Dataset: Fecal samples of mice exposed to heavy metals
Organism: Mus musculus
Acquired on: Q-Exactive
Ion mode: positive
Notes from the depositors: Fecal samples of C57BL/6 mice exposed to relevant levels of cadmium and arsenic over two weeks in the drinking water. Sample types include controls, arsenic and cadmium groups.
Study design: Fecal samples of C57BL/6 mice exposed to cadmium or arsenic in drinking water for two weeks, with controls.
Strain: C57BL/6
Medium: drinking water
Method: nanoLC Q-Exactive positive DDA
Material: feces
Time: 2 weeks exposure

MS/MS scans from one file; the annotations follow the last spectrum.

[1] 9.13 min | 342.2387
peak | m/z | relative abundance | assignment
1 | 70.0659 | 11 | C4H8N+
2 | 84.0815 | 7 | C5H10N+
3 | 86.0971 | 4 | 
4 | 114.0667 | 3 | 
5 | 116.0710 | 23 | C5H10NO2+
6 | 129.1026 | 100 | C6H13N2O+
7 | 183.1497 | 6 | C10H19N2O+
8 | 209.1654 | 8 | C12H21N2O+
9 | 227.1757 | 20 | C12H23N2O2+
10 | 229.1550 | 8 | C11H21N2O3+
[2] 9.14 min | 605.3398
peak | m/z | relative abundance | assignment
1 | 70.0659 | 30 | C4H8N+
2 | 86.0971 | 75 | C5H12N+
3 | 116.0710 | 74 | C5H10NO2+
4 | 215.1394 | 29 | C10H19N2O3+
5 | 229.1550 | 50 | C11H21N2O3+
6 | 249.1238 | 32 | C13H17N2O3+
7 | 251.1393 | 34 | C13H19N2O3+
8 | 265.1551 | 55 | C14H21N2O3+
9 | 269.1509 | 25 | C13H21N2O4+
10 | 279.1346 | 63 | C14H19N2O4+
11 | 293.1501 | 66 | C15H21N2O4+
12 | 295.1658 | 100 | C15H23N2O4+
13 | 297.1451 | 37 | C14H21N2O5+
14 | 313.1764 | 77 | C15H25N2O5+
15 | 323.1608 | 76 | C16H23N2O5+
16 | 331.1870 | 56 | C15H27N2O6+
17 | 341.1714 | 45 | C16H25N2O6+
18 | 359.1817 | 20 | C16H27N2O7+
[3] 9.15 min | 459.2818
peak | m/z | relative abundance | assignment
1 | 70.0660 | 21 | C4H8N+
2 | 72.0816 | 19 | C4H10N+
3 | 84.0815 | 8 | C5H10N+
4 | 86.0971 | 100 | C5H12N+
5 | 102.0555 | 5 | C4H8NO2+
6 | 110.0718 | 4 | C5H8N3+
7 | 116.0711 | 10 | C5H10NO2+
8 | 118.0867 | 5 | C5H12NO2+
9 | 130.0867 | 4 | C6H12NO2+
10 | 183.1133 | 16 | C9H15N2O2+
11 | 185.1654 | 7 | C10H21N2O+
12 | 201.1239 | 46 | C9H17N2O3+
13 | 211.1082 | 9 | C10H15N2O3+
14 | 213.1239 | 12 | C10H17N2O3+
15 | 213.1592 | 4 | 
16 | 229.1184 | 20 | C10H17N2O4+
17 | 231.1707 | 18 | C11H23N2O3+
18 | 255.1346 | 9 | C12H19N2O4+
[4] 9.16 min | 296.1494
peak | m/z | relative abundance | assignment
1 | 70.0660 | 2 | 
2 | 74.0245 | 3 | 
3 | 84.0814 | 28 | C5H10N+
4 | 88.0400 | 9 | C3H6NO2+
5 | 102.0919 | 17 | C5H12NO+
6 | 130.0865 | 100 | C6H12NO2+
7 | 167.0706 | 5 | C9H11O3+
8 | 250.0976 | 4 | 
9 | 250.1429 | 2 | 
10 | 296.1515 | 2 | C15H22NO5+ precursor
[5] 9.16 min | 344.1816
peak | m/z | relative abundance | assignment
1 | 70.0659 | 26 | C4H8N+
2 | 72.0816 | 5 | C4H10N+
3 | 84.0815 | 6 | C5H10N+
4 | 86.0971 | 93 | C5H12N+
5 | 116.0710 | 100 | C5H10NO2+
6 | 129.1026 | 17 | C6H13N2O+
7 | 130.1062 | 9 | 
8 | 181.0499 | 3 | 
9 | 184.1531 | 4 | 
10 | 185.1659 | 7 | C10H21N2O+
11 | 199.1810 | 39 | C11H23N2O+
12 | 201.1238 | 39 | C9H17N2O3+
13 | 227.1758 | 10 | C12H23N2O2+
14 | 228.1791 | 3 | 
15 | 229.1552 | 4 | 
16 | 230.1584 | 5 | 
17 | 231.1715 | 10 | C11H23N2O3+
18 | 239.0375 | 4 | 
[6] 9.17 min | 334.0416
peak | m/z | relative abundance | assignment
1 | 74.0067 | 11 | C2H4NS+
2 | 74.0244 | 5 | C2H4NO2+
3 | 86.0971 | 9 | C5H12N+
4 | 120.0117 | 100 | C3H6NO2S+
5 | 122.0273 | 11 | C3H8NO2S+
6 | 151.9836 | 14 | C3H6NO2S2+
7 | 152.9915 | 6 | 
8 | 157.0762 | 9 | 
9 | 167.0163 | 5 | C8H7O2S+
10 | 173.1287 | 23 | 
11 | 174.1323 | 23 | 
12 | 175.0869 | 8 | 
13 | 195.0115 | 12 | C9H7O3S+
14 | 198.9884 | 36 | C8H7O2S2+
15 | 216.9990 | 4 | C8H9O3S2+
16 | 226.9834 | 6 | C9H7O3S2+
17 | 244.9939 | 17 | C9H9O4S2+ (loss of C3H7NO2)
18 | 316.1662 | 13 | 
[7] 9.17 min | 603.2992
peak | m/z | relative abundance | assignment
1 | 70.0660 | 15 | C4H8N+
2 | 84.0451 | 7 | C4H6NO+
3 | 86.0971 | 90 | C5H12N+
4 | 102.0555 | 21 | C4H8NO2+
5 | 116.0711 | 6 | C5H10NO2+
6 | 143.1182 | 100 | C7H15N2O+
7 | 171.1131 | 60 | C8H15N2O2+
8 | 177.0551 | 14 | C10H9O3+
9 | 189.1239 | 13 | C8H17N2O3+
10 | 201.1239 | 22 | C9H17N2O3+
11 | 211.1809 | 18 | C12H23N2O+
12 | 227.0667 | 17 | C9H11N2O5+
13 | 229.1187 | 12 | C10H17N2O4+
14 | 239.1758 | 10 | C13H23N2O2+
15 | 245.0772 | 23 | C9H13N2O6+
16 | 286.1406 | 10 | C12H20N3O5+
17 | 294.1459 | 7 | C14H20N3O4+
18 | 415.1828 | 6 | C17H27N4O8+
[8] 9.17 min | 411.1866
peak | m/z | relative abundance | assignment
1 | 70.0660 | 9 | 
2 | 72.0816 | 11 | 
3 | 81.0342 | 4 | 
4 | 84.0815 | 8 | 
5 | 85.0291 | 71 | C4H5O2+
6 | 86.0971 | 5 | 
7 | 87.0811 | 5 | C5H11O+
8 | 97.0290 | 12 | C5H5O2+
9 | 99.0446 | 10 | C5H7O2+
10 | 103.0395 | 94 | C4H7O3+
11 | 109.0289 | 10 | C6H5O2+
12 | 127.0393 | 100 | C6H7O3+
13 | 145.0497 | 59 | C6H9O4+
14 | 163.0604 | 17 | C6H11O5+
15 | 187.0606 | 7 | C8H11O5+
16 | 358.2382 | 4 | 
17 | 375.2653 | 7 | 
18 | 393.2764 | 7 | 
[9] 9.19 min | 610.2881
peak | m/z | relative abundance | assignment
1 | 70.0659 | 5 | C4H8N+
2 | 84.0814 | 36 | C5H10N+
3 | 116.0710 | 14 | C5H10NO2+
4 | 129.1025 | 100 | C6H13N2O+
5 | 269.1290 | 6 | C16H17N2O2+
6 | 311.1396 | 14 | C18H19N2O3+
7 | 339.1344 | 20 | C19H19N2O4+
8 | 356.1612 | 2 | 
9 | 380.1977 | 7 | C22H26N3O3+
10 | 395.1617 | 3 | 
11 | 422.2084 | 7 | C24H28N3O4+
12 | 449.2195 | 2 | 
13 | 450.2035 | 10 | C25H28N3O5+
14 | 454.1985 | 3 | 
15 | 467.2302 | 8 | C25H31N4O5+
16 | 477.2146 | 8 | C26H29N4O5+
17 | 482.1933 | 2 | 
18 | 495.2250 | 14 | C26H31N4O6+
[10] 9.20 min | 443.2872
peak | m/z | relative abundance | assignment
1 | 70.0659 | 14 | C4H8N+
2 | 72.0816 | 9 | C4H10N+
3 | 84.0815 | 5 | C5H10N+
4 | 86.0971 | 61 | C5H12N+
5 | 101.0715 | 3 | 
6 | 110.0718 | 3 | 
7 | 116.0710 | 40 | C5H10NO2+
8 | 130.0867 | 2 | 
9 | 185.0926 | 4 | C8H13N2O3+
10 | 187.1444 | 100 | C9H19N2O2+
11 | 188.1482 | 2 | 
12 | 213.0874 | 4 | 
13 | 215.1393 | 67 | C10H19N2O3+
14 | 229.1550 | 16 | C11H21N2O3+
15 | 295.0947 | 3 | 
16 | 296.0974 | 7 | 
[11] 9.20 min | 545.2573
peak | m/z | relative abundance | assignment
1 | 70.0660 | 51 | C4H8N+
2 | 86.0971 | 100 | C5H12N+
3 | 116.0711 | 40 | C5H10NO2+
4 | 127.0505 | 54 | C5H7N2O2+
5 | 143.1183 | 17 | C7H15N2O+
6 | 145.0610 | 33 | C5H9N2O3+
7 | 159.0919 | 58 | C10H11N2+
8 | 173.0561 | 14 | C6H9N2O4+
9 | 185.0563 | 14 | C7H9N2O4+
10 | 185.0926 | 24 | C8H13N2O3+
11 | 213.0876 | 16 | C9H13N2O4+
12 | 241.1188 | 18 | C11H17N2O4+
13 | 271.1044 | 30 | 
14 | 299.0994 | 72 | 
15 | 317.1112 | 56 | C11H17N4O7+
16 | 328.1512 | 16 | C14H22N3O6+
17 | 384.1890 | 23 | 
18 | 402.1996 | 36 | C16H28N5O7+
[12] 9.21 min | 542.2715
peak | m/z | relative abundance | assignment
1 | 70.0660 | 29 | C4H8N+
2 | 86.0971 | 74 | C5H12N+
3 | 120.0812 | 16 | C8H10N+
4 | 166.0865 | 16 | C9H12NO2+
5 | 169.1339 | 17 | C9H17N2O+
6 | 187.1447 | 38 | C9H19N2O2+
7 | 218.1026 | 16 | C9H16NO5+
8 | 221.1290 | 35 | C12H17N2O2+
9 | 249.1241 | 18 | C13H17N2O3+
10 | 251.1394 | 26 | C13H19N2O3+
11 | 265.1553 | 100 | C14H21N2O3+
12 | 269.1503 | 21 | C13H21N2O4+
13 | 279.1353 | 25 | C14H19N2O4+
14 | 279.1713 | 56 | C15H23N2O3+
15 | 293.1503 | 24 | C15H21N2O4+
16 | 295.1660 | 64 | C15H23N2O4+
17 | 313.1766 | 36 | C15H25N2O5+
18 | 331.1873 | 19 | C15H27N2O6+
[13] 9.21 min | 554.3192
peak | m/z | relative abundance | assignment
1 | 70.0659 | 100 | C4H8N+
2 | 72.0816 | 6 | C4H10N+
3 | 84.0815 | 6 | C5H10N+
4 | 86.0971 | 15 | C5H12N+
5 | 102.0555 | 7 | C4H8NO2+
6 | 116.0711 | 7 | C5H10NO2+
7 | 181.0976 | 28 | C9H13N2O2+
8 | 183.1496 | 94 | C10H19N2O+
9 | 199.1082 | 29 | C9H15N2O3+
10 | 209.0926 | 51 | C10H13N2O3+
11 | 211.1446 | 47 | C11H19N2O2+
12 | 227.1030 | 7 | C10H15N2O4+
13 | 231.1709 | 12 | C11H23N2O3+
14 | 278.1507 | 6 | C14H20N3O3+
15 | 306.1456 | 21 | C15H20N3O4+
16 | 328.2238 | 16 | C16H30N3O4+
17 | 425.2771 | 7 | C21H37N4O5+
18 | 441.2363 | 5 | C20H33N4O7+
[14] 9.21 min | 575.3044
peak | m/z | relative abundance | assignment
1 | 70.0659 | 14 | C4H8N+
2 | 72.0816 | 12 | C4H10N+
3 | 74.0608 | 15 | C3H8NO+
4 | 86.0971 | 30 | C5H12N+
5 | 118.0867 | 22 | C5H12NO2+
6 | 129.0662 | 15 | C5H9N2O2+
7 | 159.0767 | 57 | C6H11N2O3+
8 | 189.1238 | 27 | C8H17N2O3+
9 | 201.1237 | 100 | C9H17N2O3+
10 | 229.1186 | 49 | C10H17N2O4+
11 | 230.1138 | 39 | C9H16N3O4+
12 | 309.0760 | 12 | 
13 | 312.1561 | 12 | C14H22N3O5+
14 | 345.1411 | 13 | C13H21N4O7+
15 | 363.0869 | 14 | 
16 | 369.1775 | 17 | 
17 | 393.0976 | 59 | 
18 | 411.1083 | 28 | 
[15] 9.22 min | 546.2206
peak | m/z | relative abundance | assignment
1 | 86.0971 | 33 | C5H12N+
2 | 116.0710 | 16 | C5H10NO2+
3 | 127.0505 | 11 | C5H7N2O2+
4 | 145.0608 | 9 | C5H9N2O3+
5 | 159.0919 | 100 | C10H11N2+
6 | 185.0924 | 39 | C8H13N2O3+
7 | 196.0606 | 15 | C9H10NO4+
8 | 213.0873 | 35 | C9H13N2O4+
9 | 271.1046 | 8 | 
10 | 284.1394 | 11 | C16H18N3O2+
11 | 299.0999 | 23 | C11H15N4O6+
12 | 317.1130 | 57 | 
13 | 334.1400 | 12 | C16H20N3O5+
14 | 384.1888 | 10 | C16H26N5O6+
15 | 399.1663 | 11 | 
16 | 402.1994 | 20 | 
17 | 403.2017 | 12 | 
18 | 431.1942 | 8 | C21H27N4O6+
[16] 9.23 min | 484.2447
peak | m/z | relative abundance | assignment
1 | 70.0660 | 53 | C4H8N+
2 | 72.0816 | 56 | C4H10N+
3 | 84.0815 | 29 | C5H10N+
4 | 86.0972 | 36 | C5H12N+
5 | 110.0718 | 65 | C5H8N3+
6 | 116.0711 | 28 | C5H10NO2+
7 | 156.0772 | 83 | C6H10N3O2+
8 | 163.0393 | 33 | C9H7O3+
9 | 177.0551 | 98 | C10H9O3+
10 | 220.0972 | 45 | C12H14NO3+
11 | 234.1130 | 100 | C13H16NO3+
12 | 251.1399 | 16 | C13H19N2O3+
13 | 291.1702 | 17 | C16H23N2O3+
14 | 305.1870 | 35 | C17H25N2O3+
15 | 308.1975 | 42 | C16H26N3O3+
16 | 322.2133 | 72 | C17H28N3O3+
17 | 438.2986 | 20 | 
18 | 466.2948 | 16 | 
[17] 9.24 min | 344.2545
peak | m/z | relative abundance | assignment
1 | 70.0660 | 25 | C4H8N+
2 | 72.0816 | 13 | C4H10N+
3 | 84.0815 | 12 | C5H10N+
4 | 86.0971 | 100 | C5H12N+
5 | 100.0763 | 5 | C5H10NO+
6 | 116.0711 | 57 | C5H10NO2+
7 | 180.0658 | 4 | C9H10NO3+
8 | 182.0576 | 4 | 
9 | 185.0922 | 5 | C8H13N2O3+
10 | 185.1655 | 20 | C10H21N2O+
11 | 191.0708 | 5 | 
12 | 197.0815 | 12 | 
13 | 199.1810 | 4 | C11H23N2O+
14 | 201.1239 | 22 | C9H17N2O3+
15 | 213.1603 | 16 | C11H21N2O2+
16 | 229.1552 | 4 | C11H21N2O3+
17 | 245.1864 | 4 | C12H25N2O3+ (loss of C5H9NO)
18 | 327.2287 | 6 | C17H31N2O4+ (loss of NH3)
[18] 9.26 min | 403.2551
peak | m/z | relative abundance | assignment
1 | 70.0660 | 36 | C4H8N+
2 | 74.0609 | 64 | C3H8NO+
3 | 84.0815 | 17 | C5H10N+
4 | 86.0971 | 100 | C5H12N+
5 | 116.0711 | 27 | C5H10NO2+
6 | 129.0663 | 37 | C5H9N2O2+
7 | 132.0813 | 25 | C9H10N+
8 | 132.1023 | 28 | C6H14NO2+
9 | 143.1183 | 62 | C7H15N2O+
10 | 159.0919 | 15 | C10H11N2+
11 | 170.0605 | 15 | C11H8NO+
12 | 171.1132 | 34 | C8H15N2O2+
13 | 187.0872 | 29 | C11H11N2O+
14 | 187.1446 | 37 | C9H19N2O2+
15 | 215.1396 | 24 | C10H19N2O3+
16 | 217.1187 | 15 | C9H17N2O4+
17 | 233.1501 | 37 | C10H21N2O4+
18 | 260.1401 | 37 | 
[19] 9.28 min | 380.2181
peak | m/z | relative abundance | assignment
1 | 74.0608 | 4 | C3H8NO+
2 | 86.0971 | 14 | C5H12N+
3 | 101.0715 | 12 | C4H9N2O+
4 | 120.0812 | 6 | C8H10N+
5 | 142.1230 | 5 | C8H16NO+
6 | 143.1182 | 5 | C7H15N2O+
7 | 166.0866 | 3 | 
8 | 187.1444 | 100 | C9H19N2O2+
9 | 215.1395 | 4 | 
10 | 235.1083 | 3 | 
[20] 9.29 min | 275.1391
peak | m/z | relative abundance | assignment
1 | 70.0660 | 100 | C4H8N+
2 | 84.0815 | 12 | C5H10N+
3 | 86.0971 | 6 | C5H12N+
4 | 88.0399 | 4 | 
5 | 110.0718 | 4 | 
6 | 112.0761 | 5 | C6H10NO+
7 | 116.0710 | 3 | 
8 | 120.0812 | 3 | 
9 | 127.0870 | 5 | C6H11N2O+
10 | 130.0867 | 5 | C6H12NO2+
11 | 194.1543 | 4 | 
12 | 212.1648 | 9 | 
13 | 215.0820 | 41 | C12H11N2O2+ (loss of C3H8O)
14 | 216.0851 | 3 | 
15 | 229.1088 | 4 | 
16 | 230.1756 | 17 | 
17 | 258.1711 | 3 | 
18 | 275.1408 | 38 | C15H19N2O3+ precursor

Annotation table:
1 (342.2387): C17H32N3O4+; most likely C17H31N3O4 as [M+H]+. No structure assigned.
Possible structures for C17H31N3O4 [M+H]+ (probability): Ile-Ile-Pro, CCC(C)C(N)C(=O)NC(C(=O)N1CCCC1C(=O)O)C(C)CC: 9%; Ile-Leu-Pro, CCC(C)C(N)C(=O)NC(CC(C)C)C(=O)N1CCCC1C(=O)O: 5%; Leu-Ile-Pro, CCC(C)C(NC(=O)C(N)CC(C)C)C(=O)N1CCCC1C(=O)O: 5%; Leu-Leu-Pro, CC(C)CC(N)C(=O)NC(CC(C)C)C(=O)N1CCCC1C(=O)O: 4%; other: 77%
2 (605.3398): C27H49N4O11+; most likely C27H48N4O11 as [M+H]+. No structure assigned.
3 (459.2818): C21H39N4O7+; most likely C21H38N4O7 as [M+H]+. No structure assigned. Likely class: Polypeptides.
Possible structures for C21H38N4O7 [M+H]+ (probability): CC(C)CC(NC(=O)C(NC(=O)C(N)CCC(=O)O)C(C)C)C(=O)NC(C(=O)O)C(C)C (in silico): 16%; other: 84%
4 (296.1494): C15H22NO5+; most likely C15H21NO5 as [M+H]+. No structure assigned.
Possible structures for C15H21NO5 [M+H]+ (probability): CCCCNC(CC(=O)c1ccc(O)c(OC)c1)C(=O)O (in silico): 13%; other: 87%
5 (344.1816): C15H26N3O6+; most likely C15H25N3O6 as [M+H]+. No structure assigned.
Possible structures for C15H25N3O6 [M+H]+ (probability): Asp-Ile-Pro, CCC(C)C(NC(=O)C(N)CC(=O)O)C(=O)N1CCCC1C(=O)O: 11%; other: 89%
6 (334.0416): C12H16NO6S2+; most likely C12H15NO6S2 as [M+H]+. No structure assigned. Likely class: Carboxylic acids and derivatives.
Possible structures for C12H15NO6S2 [M+H]+ (probability): NC(CSSC(Cc1ccc(O)c(O)c1)C(=O)O)C(=O)O (in silico): 19%; other: 81%
7 (603.2992): C25H43N6O11+; most likely C25H42N6O11 as [M+H]+. No structure assigned.
8 (411.1866): C17H31O11+; most likely C17H30O11 as [M+H]+. No structure assigned. Likely class: Saccharolipids.
Possible structures for C17H30O11 [M+H]+ (probability): CC(O)CC(C)OC1OC(COC(=O)CC(C)(O)CC(=O)O)C(O)C(O)C1O (in silico): 13%; other: 87%
9 (610.2881): C31H40N5O8+; most likely C31H39N5O8 as [M+H]+. No structure assigned. Likely class: Carboxylic acids and derivatives.
10 (443.2872): C21H39N4O6+; most likely C21H38N4O6 as [M+H]+. No structure assigned.
Possible structures for C21H38N4O6 [M+H]+ (probability): CCC(C)C(NC(=O)C(N)C(C)O)C(=O)NC(C(=O)N1CCCC1C(=O)O)C(C)CC (in silico): 7%; CCC(C)C(NC(=O)C(N)C(C)O)C(=O)NC(CC(C)C)C(=O)N1CCCC1C(=O)O (in silico): 4%; other: 89%
11 (545.2573): C22H37N6O10+; most likely C22H36N6O10 as [M+H]+. No structure assigned.
12 (542.2715): C25H40N3O10+; most likely C25H39N3O10 as [M+H]+. No structure assigned.
Possible structures for C25H39N3O10 [M+H]+ (probability): CC(C)CC(NC(=O)C(NCC(=O)C(O)C(O)C(O)CO)C(C)O)C(=O)NC(Cc1ccccc1)C(=O)O (in silico): 16%; CCC(C)C(NC(=O)C(NCC(=O)C(O)C(O)C(O)CO)C(C)O)C(=O)NC(Cc1ccccc1)C(=O)O (in silico): 3%; other: 81%
13 (554.3192): C26H44N5O8+; most likely C26H43N5O8 as [M+H]+. No structure assigned. Likely class: Polypeptides.
14 (575.3044): C24H43N6O10+; most likely C24H42N6O10 as [M+H]+. No structure assigned.
15 (546.2206): C25H32N5O9+; most likely C25H31N5O9 as [M+H]+. No structure assigned.
Possible structures for C25H31N5O9 [M+H]+ (probability): NC(CC(=O)O)C(=O)N1CCCC1C(=O)NC(Cc1c[nH]c2ccccc12)C(=O)NC(CCC(=O)O)C(=O)O (in silico): 12%; other: 88%
16 (484.2447): The ion is C26H34N3O6+.
17 (344.2545): C17H34N3O4+; most likely C17H33N3O4 as [M+H]+. No structure assigned.
18 (403.2551): C18H35N4O6+; most likely C18H34N4O6 as [M+H]+. No structure assigned.
19 (380.2181): C19H30N3O5+; most likely C19H29N3O5 as [M+H]+. No structure assigned.
Possible structures for C19H29N3O5 [M+H]+ (probability): Thr-Ile-Phe, CCC(C)C(NC(=O)C(N)C(C)O)C(=O)NC(Cc1ccccc1)C(=O)O: 44%; Thr-Leu-Phe, CC(C)CC(NC(=O)C(N)C(C)O)C(=O)NC(Cc1ccccc1)C(=O)O: 7%; other: 49%
20 (275.1391): C15H19N2O3+; most likely C15H18N2O3 as [M+H]+. No structure assigned.
